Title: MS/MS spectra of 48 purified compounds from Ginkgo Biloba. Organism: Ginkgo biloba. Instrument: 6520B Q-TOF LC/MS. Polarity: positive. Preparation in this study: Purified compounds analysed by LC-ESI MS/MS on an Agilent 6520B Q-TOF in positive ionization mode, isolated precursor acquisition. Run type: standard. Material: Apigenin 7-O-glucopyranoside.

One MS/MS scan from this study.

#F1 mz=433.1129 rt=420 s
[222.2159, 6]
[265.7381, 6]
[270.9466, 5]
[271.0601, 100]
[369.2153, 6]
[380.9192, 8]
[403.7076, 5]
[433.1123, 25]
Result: Ion formula C21H21O10+; adduct and structure open.
Annotated peaks: 271.0601 C15H11O5+ | 433.1123 precursor
